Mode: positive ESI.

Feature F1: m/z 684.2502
85.0290 | 11 (C4H5O2+)
109.0286 | 7 (C6H5O2+)
127.0391 | 16 (C6H7O3+)
167.0702 | 24 (C9H11O3+)
173.0595 | 17 (C11H9O2+)
205.0859 | 100 (C12H13O3+)
217.0858 | 22 (C13H13O3+)
235.0962 | 26 (C13H15O4+)
247.0962 | 12 (C14H15O4+)
265.1068 | 33 (C14H17O5+)
330.1094 | 22 (C18H18O6+•)
351.1237 | 6 (C21H19O5+)
383.1488 | 18 (C22H23O6+)
401.1594 | 22 (C22H25O7+)
Best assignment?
Likely formula C31H38O16 ([M+NH4]+, ion C31H42NO16+). Class: Lignan glycosides. Confidence 0.99. Observed at 5.0 min.
Candidates for C31H38O16 [M+NH4]+, with the chance of each: COc1cc(C2OCC3C(c4cc(OC)c(OC5OC(COC(=O)CC(=O)O)C(O)C(O)C5O)c(OC)c4)OCC23)cc(OC)c1O (in silico) 0.22; other 0.78

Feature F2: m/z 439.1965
107.0858 | 9 (C8H11+)
109.1013 | 3
121.1012 | 4 (C9H13+)
127.0390 | 3
133.1012 | 100 (C10H13+)
135.0803 | 5 (C9H11O+)
137.0960 | 48 (C9H13O+)
149.0960 | 7 (C10H13O+)
149.1324 | 10 (C11H17+)
163.1482 | 3
173.1324 | 8 (C13H17+)
191.1429 | 70 (C13H19O+)
395.1667 | 5
Identity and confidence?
Ion formula C22H31O9+; adduct and structure open. Confidence 0.94. Observed at 5.2 min.

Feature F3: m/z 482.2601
69.0341 | 3 (C4H5O+)
71.0498 | 4
81.0704 | 3 (C6H9+)
85.0289 | 4 (C4H5O2+)
87.0445 | 7 (C4H7O2+)
93.0703 | 4 (C7H9+)
97.0288 | 9 (C5H5O2+)
115.0392 | 24 (C5H7O3+)
133.0495 | 26 (C5H9O4+)
135.1168 | 12 (C10H15+)
153.1273 | 100 (C10H17O+)
Best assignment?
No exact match. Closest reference: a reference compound, CC(O)C=CC1C(C)CC(OC2OC(COC3OCC(O)(CO)C3O)C(O)C(O)C2O)CC1(C)C ([M+NH4]+ 524.3065), shifted by -42.0470 (-C3H6). Likely C21H36O11, observed as [M+NH4]+. The link is tentative. Observed at 4.5 min.

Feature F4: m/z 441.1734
193.1199 | 5 (C10H18NaO2+)
245.0636 | 9 (C8H14NaO7+)
271.0426 | 5 (C9H12NaO8+)
289.0527 | 82 (C9H14NaO9+)
355.1725 | 4 (C16H28NaO7+)
397.1826 | 20 (C18H30NaO8+)
423.1628 | 10 (C19H28NaO9+)
441.1720 | 100 (C19H30NaO10+ (precursor))
Annotation?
Likely formula C19H30O10 ([M+Na]+, ion C19H30NaO10+). Confidence 0.99. Observed at 4.7 min.
Candidates for C19H30O10 [M+Na]+, with the chance of each: CC(C)C1=CC(OC2OC(COC(=O)CC(=O)O)C(O)C(O)C2O)C(C)(O)CC1 0.17; C=CC(C)(O)CCC=C(C)COC1OC(COC(=O)CC(=O)O)C(O)C(O)C1O (in silico) 0.05; other 0.78

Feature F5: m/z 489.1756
165.0912 | 7 (C10H13O2+)
231.1011 | 5 (C14H15O3+)
247.0598 | 4 (C13H11O5+)
285.1119 | 100 (C17H17O4+)
289.0714 | 5 (C15H13O6+)
299.1285 | 5 (C18H19O4+)
309.1119 | 3
327.1220 | 32 (C19H19O5+)
345.1328 | 9 (C19H21O6+)
427.1754 | 11 (C24H27O7+)
445.1861 | 14 (C24H29O8+)
453.1550 | 3
471.1645 | 9 (C25H27O9+)
Best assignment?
Ion formula probably C25H29O10+. Confidence 0.84. Observed at 5.1 min.

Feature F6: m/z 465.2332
69.0341 | 5 (C4H5O+)
71.0498 | 6 (C4H7O+)
81.0704 | 4 (C6H9+)
85.0289 | 5 (C4H5O2+)
87.0445 | 7 (C4H7O2+)
93.0702 | 5 (C7H9+)
97.0287 | 9 (C5H5O2+)
115.0392 | 20 (C5H7O3+)
133.0495 | 19 (C5H9O4+)
135.1168 | 15 (C10H15+)
153.1273 | 100 (C10H17O+)
What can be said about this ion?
Ion formula C21H37O11+; adduct and structure open. Confidence 1.00. Observed at 4.5 min.

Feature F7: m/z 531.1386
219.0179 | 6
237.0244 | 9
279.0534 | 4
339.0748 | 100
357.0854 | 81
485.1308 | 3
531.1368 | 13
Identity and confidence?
Unassigned. Observed at 3.4 min.

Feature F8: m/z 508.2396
69.0343 | 5 (C4H5O+)
85.0289 | 100 (C4H5O2+)
91.0395 | 7 (C3H7O3+)
93.0704 | 13 (C7H9+)
97.0288 | 25 (C5H5O2+)
99.0445 | 6 (C5H7O2+)
109.0286 | 10 (C6H5O2+)
121.1013 | 54 (C9H13+)
127.0391 | 43 (C6H7O3+)
139.1117 | 14 (C9H15O+)
145.0495 | 88 (C6H9O4+)
149.0959 | 5 (C10H13O+)
163.0599 | 17 (C6H11O5+)
167.1069 | 15 (C10H15O2+)
What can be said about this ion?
Likely formula C22H34O12 ([M+NH4]+, ion C22H38NO12+). Confidence 0.98. Observed at 5.1 min.
Candidates for C22H34O12 [M+NH4]+, with the chance of each: jasminoside R, CC1=C(C(=O)OC2OC(COC3OC(CO)C(O)C(O)C3O)C(O)C(O)C2O)C(C)(C)CC=C1 0.21; CCC=CCC=CC=CC(=O)OC1OC(CO)C(O)C(O)C1OC1OC(CO)C(O)C(O)C1O 0.06; other 0.73

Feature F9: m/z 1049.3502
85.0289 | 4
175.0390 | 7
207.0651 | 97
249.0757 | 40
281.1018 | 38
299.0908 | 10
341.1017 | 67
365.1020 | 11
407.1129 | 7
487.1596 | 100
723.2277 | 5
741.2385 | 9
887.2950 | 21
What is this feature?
No confident match or formula. Observed at 5.0 min.

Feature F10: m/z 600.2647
137.0595 | 25 (C8H9O2+)
181.0862 | 27 (C10H13O3+)
187.0746 | 7 (C12H11O2+)
219.1015 | 9 (C13H15O3+)
229.0857 | 7 (C14H13O3+)
231.1015 | 16 (C14H15O3+)
249.1121 | 100 (C14H17O4+)
261.1122 | 10 (C15H17O4+)
327.1581 | 18 (C20H23O4+)
355.1533 | 14
367.1517 | 19
367.1909 | 17
385.1626 | 11
385.2020 | 7 (C23H29O5+)
What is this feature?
Likely formula C28H38O13 ([M+NH4]+, ion C28H42NO13+). Class: Lignan glycosides. Confidence 0.99. Observed at 4.3 min.
Candidates for C28H38O13 [M+NH4]+, with the chance of each: COc1cc(C(O)C2COC(c3cc(OC)c(OC)c(OC)c3)C2CO)ccc1OC1OC(CO)C(O)C(O)C1O (in silico) 0.08; COc1cc(C2OCC(C(O)c3cc(OC)c(OC)c(OC)c3)C2CO)ccc1OC1OC(CO)C(O)C(O)C1O (in silico) 0.04; other 0.88

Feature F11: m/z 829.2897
205.0465 | 6 (C9H10NaO4+)
220.2316 | 5
249.0731 | 5 (C11H14NaO5+)
254.0357 | 5
330.2330 | 5
381.1149 | 11 (C16H22NaO9+)
395.1299 | 9 (C17H24NaO9+)
409.7145 | 5
411.1243 | 5
432.7495 | 5
440.1449 | 12
453.1538 | 7
667.2351 | 57 (C33H40NaO13+)
829.2869 | 100 (C39H50NaO18+ (precursor))
What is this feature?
Likely formula C39H50O18 ([M+Na]+, ion C39H50NaO18+). Class: Lignan glycosides. Confidence 0.95. Observed at 5.1 min.
Candidates for C39H50O18 [M+Na]+, with the chance of each: COc1cc(C2OCC3C(c4cc(OC)c(OC(CO)C(O)c5cc(OC)c(OC6OC(CO)C(O)C(O)C6O)c(OC)c5)c(OC)c4)OCC23)cc(OC)c1O 0.29; COc1cc(C(O)C(CO)Oc2c(OC)cc(C3OCC4C(c5cc(OC)c(OC6OC(CO)C(O)C(O)C6O)c(OC)c5)OCC34)cc2OC)cc(OC)c1O 0.07; COc1cc(C2OCC3C(c4cc(OC)c(OC(CO)C(O)c5ccc(OC)c(OC6OC(CO)C(O)C(O)C6O)c5OC)c(OC)c4)OCC23)cc(OC)c1O (in silico) 0.03; other 0.61

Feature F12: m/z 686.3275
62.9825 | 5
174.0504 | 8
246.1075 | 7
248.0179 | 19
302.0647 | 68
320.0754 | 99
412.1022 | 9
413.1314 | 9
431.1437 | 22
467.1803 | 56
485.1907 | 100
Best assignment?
Not annotated. Observed at 3.8 min.

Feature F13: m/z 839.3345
166.0863 | 10 (C9H12NO2+)
204.0651 | 25 (C11H10NO3+)
285.1229 | 11 (C16H17N2O3+)
303.1336 | 27 (C16H19N2O4+)
325.1173 | 24 (C18H17N2O4+)
357.1432 | 14 (C19H21N2O5+)
373.1397 | 11 (C19H21N2O6+)
462.1665 | 15 (C25H24N3O6+)
474.1655 | 41 (C26H24N3O6+)
501.1632 | 13
506.1930 | 11 (C27H28N3O7+)
609.2332 | 11 (C33H37O11+)
627.2441 | 100
789.2930 | 11
Best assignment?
Likely formula C41H50N4O15 ([M+H]+, ion C41H51N4O15+). Confidence 0.98. Observed at 4.6 min.
Candidates for C41H50N4O15 [M+H]+, with the chance of each: Ep-PxB-2, COC(=O)C1C(=O)c2c([nH]c(Cc3[nH]c(C=O)c(C)c3CCOC3OC(CO)C(O)C(O)C3O)c2C)C1c1[nH]c(C=C2NC(=O)C(C(O)CO)=C2C)c(C)c1CCC(=O)O 0.30; other 0.70

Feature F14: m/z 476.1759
69.0342 | 15 (C4H5O+)
85.0290 | 12 (C4H5O2+)
87.0446 | 38 (C4H7O2+)
97.0288 | 40 (C5H5O2+)
115.0392 | 100 (C5H7O3+)
133.0496 | 82 (C5H9O4+)
145.0500 | 5 (C6H9O4+)
147.0441 | 87 (C9H7O2+)
150.0758 | 28 (C5H12NO4+)
165.0546 | 95 (C9H9O3+)
189.0547 | 8 (C11H9O3+)
207.0650 | 12 (C11H11O4+)
243.0650 | 4 (C14H11O4+)
279.0868 | 8 (C14H15O6+)
Annotation?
Ion formula C20H30NO12+; adduct and structure open. Confidence 1.00. Observed at 3.7 min.

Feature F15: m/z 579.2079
107.0495 | 7 (C7H7O+)
167.0702 | 100 (C9H11O3+)
181.0495 | 91 (C9H9O4+)
195.0654 | 19 (C10H11O4+)
233.0806 | 9 (C13H13O4+)
235.0960 | 5 (C13H15O4+)
344.1251 | 6
371.1485 | 6 (C21H23O6+)
381.1322 | 16 (C22H21O6+)
387.1429 | 14 (C21H23O7+)
399.1439 | 37 (C22H23O7+)
417.1531 | 9 (C22H25O8+)
433.1133 | 10 (C21H21O10+)
579.2070 | 10 (C28H35O13+ (precursor))
Identity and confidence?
Ion formula C28H35O13+; adduct and structure open. Confidence 0.99. Observed at 4.3 min.

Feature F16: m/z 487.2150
263.1630 | 3
325.1619 | 8 (C15H26NaO6+)
333.0788 | 43 (C11H18NaO10+)
335.0943 | 16 (C11H20NaO10+)
425.2147 | 1
487.2137 | 100 (C21H36NaO11+ (precursor))
Which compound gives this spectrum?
Likely formula C21H36O11 ([M+Na]+, ion C21H36NaO11+). Class: Fatty Acyls. Confidence 0.98. Observed at 4.4 min.
Candidates for C21H36O11 [M+Na]+, with the chance of each: C=CC(C)(CCC=C(C)CO)OC1OC(COC2OCC(O)C(O)C2O)C(O)C(O)C1O 0.10; other 0.90

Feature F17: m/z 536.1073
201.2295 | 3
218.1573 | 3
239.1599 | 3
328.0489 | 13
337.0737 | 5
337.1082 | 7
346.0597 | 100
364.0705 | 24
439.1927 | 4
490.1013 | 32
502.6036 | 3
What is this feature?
No annotation. Observed at 3.1 min.

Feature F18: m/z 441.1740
193.1201 | 4 (C10H18NaO2+)
203.0540 | 1
243.0480 | 1
245.0630 | 4 (C8H14NaO7+)
279.1576 | 3 (C14H24NaO4+)
287.0375 | 5 (C9H12NaO9+)
289.0527 | 34 (C9H14NaO9+)
306.6742 | 1
337.1673 | 2
355.1736 | 5 (C16H28NaO7+)
397.1831 | 34 (C18H30NaO8+)
441.1731 | 100 (C19H30NaO10+ (precursor))
Identity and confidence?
Likely formula C19H30O10 ([M+Na]+, ion C19H30NaO10+). Confidence 0.98. Observed at 5.1 min.
Candidates for C19H30O10 [M+Na]+, with the chance of each: CC(C)C1=CC(OC2OC(COC(=O)CC(=O)O)C(O)C(O)C2O)C(C)(O)CC1 0.17; C=CC(C)(O)CCC=C(C)COC1OC(COC(=O)CC(=O)O)C(O)C(O)C1O (in silico) 0.05; other 0.78

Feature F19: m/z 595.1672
137.0239 | 6 (C7H5O3+)
313.0849 | 13 (C21H13O3+)
320.0592 | 7
329.0652 | 31 (C17H13O7+)
337.1018 | 8
346.0747 | 15
374.0694 | 7
383.0765 | 6 (C20H15O8+)
413.0883 | 12 (C21H17O9+)
431.0963 | 30 (C21H19O10+)
449.1068 | 100 (C21H21O11+)
466.1245 | 17 (C25H22O9+•)
520.1367 | 12
595.1691 | 7 (C27H31O15+ (precursor))
What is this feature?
Ion formula C27H31O15+; adduct and structure open. Confidence 0.99. Observed at 4.1 min.

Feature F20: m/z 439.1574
185.0418 | 3 (C6H10NaO5+)
191.1041 | 7 (C10H16NaO2+)
227.0524 | 3 (C8H12NaO6+)
233.1140 | 2 (C12H18NaO3+)
245.0627 | 4 (C8H14NaO7+)
271.0421 | 8 (C9H12NaO8+)
289.0527 | 6 (C9H14NaO9+)
353.1566 | 16 (C16H26NaO7+)
377.1560 | 3 (C18H26NaO7+)
395.1671 | 36 (C18H28NaO8+)
439.1570 | 100 (C19H28NaO10+ (precursor))
What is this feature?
Likely formula C19H28O10 ([M+Na]+, ion C19H28NaO10+). Confidence 0.96. Observed at 4.6 min.

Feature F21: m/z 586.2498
137.0596 | 62 (C8H9O2+)
167.0703 | 52 (C9H11O3+)
175.0755 | 35 (C11H11O2+)
187.0748 | 36 (C12H11O2+)
189.0911 | 18 (C12H13O2+)
205.0861 | 42 (C12H13O3+)
217.0859 | 100 (C13H13O3+)
235.0963 | 72 (C13H15O4+)
247.0964 | 21 (C14H15O4+)
249.1119 | 57 (C14H17O4+)
321.1124 | 21 (C20H17O4+)
341.1377 | 44
353.1379 | 50
371.1490 | 70
What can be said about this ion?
Likely formula C27H36O13 ([M+NH4]+, ion C27H40NO13+). Class: Lignan glycosides. Confidence 0.98. Observed at 3.9 min.

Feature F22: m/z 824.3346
149.0598 | 13 (C9H9O2+)
153.0907 | 8 (C9H13O2+)
167.0701 | 24 (C9H11O3+)
177.0543 | 23 (C10H9O3+)
181.0496 | 65 (C9H9O4+)
181.0856 | 21 (C10H13O3+)
191.0702 | 40 (C11H11O3+)
209.0807 | 100 (C11H13O4+)
219.1017 | 7 (C13H15O3+)
235.0966 | 8 (C13H15O4+)
263.0911 | 51 (C14H15O5+)
385.1271 | 6 (C21H21O7+)
399.1442 | 7 (C22H23O7+)
417.1547 | 51 (C22H25O8+)
What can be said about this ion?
Likely formula C39H50O18 ([M+NH4]+, ion C39H54NO18+). Confidence 0.98. Observed at 5.1 min.
Candidates for C39H50O18 [M+NH4]+, with the chance of each: COc1cc(C2OCC3C(c4cc(OC)c(OC(CO)C(O)c5cc(OC)c(OC6OC(CO)C(O)C(O)C6O)c(OC)c5)c(OC)c4)OCC23)cc(OC)c1O 0.09; COc1cc(C(O)C(CO)Oc2c(OC)cc(C3OCC4C(c5cc(OC)c(OC6OC(CO)C(O)C(O)C6O)c(OC)c5)OCC34)cc2OC)cc(OC)c1O 0.07; other 0.84

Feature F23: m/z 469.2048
307.1513 | 22 (C15H24NaO5+)
333.0789 | 70 (C11H18NaO10+)
335.0945 | 51 (C11H20NaO10+)
469.2040 | 100 (C21H34NaO10+ (precursor))
Best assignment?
Likely formula C21H34O10 ([M+Na]+, ion C21H34NaO10+). Confidence 0.98. Observed at 4.9 min.
Candidates for C21H34O10 [M+Na]+, with the chance of each: CC1(C)C2CC=C(COC3OC(COC4OC(CO)C(O)C4O)C(O)C(O)C3O)C1C2 0.10; CC1(C)C2CC=C(COC3OC(COC4OCC(O)C(O)C4O)C(O)C(O)C3O)C1C2 0.07; other 0.83

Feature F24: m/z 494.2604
81.0704 | 100 (C6H9+)
85.0289 | 50 (C4H5O2+)
93.0703 | 26 (C7H9+)
95.0861 | 17 (C7H11+)
97.0287 | 10 (C5H5O2+)
107.0858 | 15 (C8H11+)
127.0389 | 22 (C6H7O3+)
133.0496 | 8 (C5H9O4+)
135.1168 | 100 (C10H15+)
137.1325 | 81 (C10H17+)
145.0495 | 52 (C6H9O4+)
151.1113 | 8 (C10H15O+)
163.0601 | 23 (C6H11O5+)
179.0542 | 13 (C6H11O6+)
Best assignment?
Likely formula C22H36O11 ([M+NH4]+, ion C22H40NO11+). Confidence 0.99. Observed at 4.7 min.

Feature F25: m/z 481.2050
84.9405 | 2
133.1010 | 2
159.1439 | 2
175.1484 | 5 (C13H19+)
194.8537 | 2
245.0621 | 4 (C8H14NaO7+)
289.0527 | 70 (C9H14NaO9+)
377.1884 | 3
391.9804 | 2
395.2027 | 5 (C19H32NaO7+)
419.2054 | 4 (C21H32NaO7+)
437.2140 | 22 (C21H34NaO8+)
463.1927 | 22 (C22H32NaO9+)
481.2036 | 100 (C22H34NaO10+ (precursor))
Which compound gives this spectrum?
Likely formula C22H34O10 ([M+Na]+, ion C22H34NaO10+). Confidence 0.99. Observed at 5.0 min.
Candidates for C22H34O10 [M+Na]+, with the chance of each: CC1=CC(O)CC(C)(C)C1C=CC(C)OC1OC(COC(=O)CC(=O)O)C(O)C(O)C1O (in silico) 0.10; CC1=C(C=CC(C)O)C(C)(C)CC(OC2OC(COC(=O)CC(=O)O)C(O)C(O)C2O)C1 (in silico) 0.04; other 0.86

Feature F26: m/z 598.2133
85.0289 | 11 (C4H5O2+)
121.0649 | 12 (C8H9O+)
127.0391 | 5 (C6H7O3+)
137.0232 | 10 (C7H5O3+)
138.0913 | 22 (C8H12NO+)
145.0497 | 5 (C6H9O4+)
274.1072 | 100 (C15H16NO4+)
What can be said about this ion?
Ion formula C27H36NO14+; adduct and structure open. Confidence 0.99. Observed at 3.9 min.

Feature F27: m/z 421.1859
107.0858 | 14 (C8H11+)
109.0289 | 4 (C6H5O2+)
109.1015 | 3
121.1015 | 5 (C9H13+)
127.0390 | 17 (C6H7O3+)
133.1012 | 100 (C10H13+)
135.0804 | 7 (C9H11O+)
137.0961 | 54 (C9H13O+)
149.1325 | 10 (C11H17+)
155.1429 | 3
163.1483 | 3
173.1324 | 9 (C13H17+)
191.1429 | 71 (C13H19O+)
213.0392 | 6 (C9H9O6+)
What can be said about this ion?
Ion formula C22H29O8+; adduct and structure open. Confidence 0.93. Observed at 5.2 min.

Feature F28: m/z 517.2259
201.0366 | 4 (C6H10NaO6+)
203.0534 | 2 (C6H12NaO6+)
337.1615 | 15 (C16H26NaO6+)
339.1776 | 43 (C16H28NaO6+)
517.2252 | 100 (C22H38NaO12+ (precursor))
Best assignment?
Likely formula C22H38O12 ([M+Na]+, ion C22H38NaO12+). Confidence 0.99. Observed at 3.8 min.
Candidates for C22H38O12 [M+Na]+, with the chance of each: C=CC(C)(CCC=C(C)COC1OC(CO)C(O)C(O)C1O)OC1OC(CO)C(O)C(O)C1O (in silico) 0.15; CC(=CCOC1OC(CO)C(O)C(O)C1O)CCC=C(C)COC1OC(CO)C(O)C(O)C1O 0.13; other 0.72

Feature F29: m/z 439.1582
87.0582 | 1
93.8906 | 1
173.1324 | 1 (C13H17+)
191.1421 | 1 (C13H19O+)
203.0538 | 1
259.1674 | 3 (C15H24NaO2+)
277.1447 | 1 (C16H21O4+)
287.0376 | 2 (C9H12NaO9+)
289.0528 | 4 (C9H14NaO9+)
338.8871 | 1
353.1569 | 3 (C16H26NaO7+)
395.1673 | 22 (C18H28NaO8+)
404.6551 | 1
439.1580 | 100 (C19H28NaO10+ (precursor))
Identity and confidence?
Likely formula C19H28O10 ([M+Na]+, ion C19H28NaO10+). Confidence 0.96. Observed at 5.0 min.

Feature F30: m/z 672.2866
167.0703 | 65 (C9H11O3+)
181.0857 | 38 (C10H13O3+)
217.0859 | 43 (C13H13O3+)
219.1012 | 8 (C13H15O3+)
231.1015 | 100 (C14H15O3+)
261.1118 | 8 (C15H17O4+)
321.1341 | 15 (C17H21O6+)
344.1255 | 20 (C19H20O6+•)
345.1329 | 15 (C19H21O6+)
365.1392 | 9 (C22H21O5+)
366.1455 | 14 (C22H22O5+•)
385.1638 | 8 (C22H25O6+)
397.1642 | 47
415.1750 | 25 (C23H27O7+)
Best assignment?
Likely formula C31H42O15 ([M+NH4]+, ion C31H46NO15+). Confidence 0.96. Observed at 5.2 min.

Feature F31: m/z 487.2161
333.0788 | 42 (C11H18NaO10+)
335.0944 | 24 (C11H20NaO10+)
337.0868 | 1
337.1211 | 2
487.2135 | 100 (C21H36NaO11+ (precursor))
What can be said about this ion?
Ion formula C21H36NaO11+; adduct and structure open. Class: Fatty Acyls. Confidence 0.96. Observed at 4.1 min.
Candidates for C21H36O11 [M+Na]+, with the chance of each: C=CC(C)(CCC=C(C)CO)OC1OC(COC2OCC(O)C(O)C2O)C(O)C(O)C1O 0.08; C=CC(C)(CCC=C(C)CO)OC1OC(COC2OCC(O)(CO)C2O)C(O)C(O)C1O 0.08; other 0.84

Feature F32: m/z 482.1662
154.0864 | 11 (C8H12NO2+)
167.0338 | 100 (C8H7O4+)
320.1128 | 73 (C16H18NO6+)
482.1642 | 4 (C22H28NO11+ (precursor))
Which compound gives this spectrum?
Likely formula C22H27NO11 ([M+H]+, ion C22H28NO11+). Confidence 0.98. Observed at 4.0 min.

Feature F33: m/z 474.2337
85.0290 | 3
119.0858 | 4 (C9H11+)
127.0392 | 4
131.0857 | 10 (C10H11+)
145.1015 | 4
147.1169 | 16 (C11H15+)
158.1097 | 4
173.1324 | 100 (C13H17+)
191.1430 | 26 (C13H19O+)
Best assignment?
Likely formula C22H32O10 ([M+NH4]+, ion C22H36NO10+). Confidence 0.94. Observed at 5.0 min.

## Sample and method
Species: Peperomia obtusifolia
Instrument: Orbitrap Fusion
Sample: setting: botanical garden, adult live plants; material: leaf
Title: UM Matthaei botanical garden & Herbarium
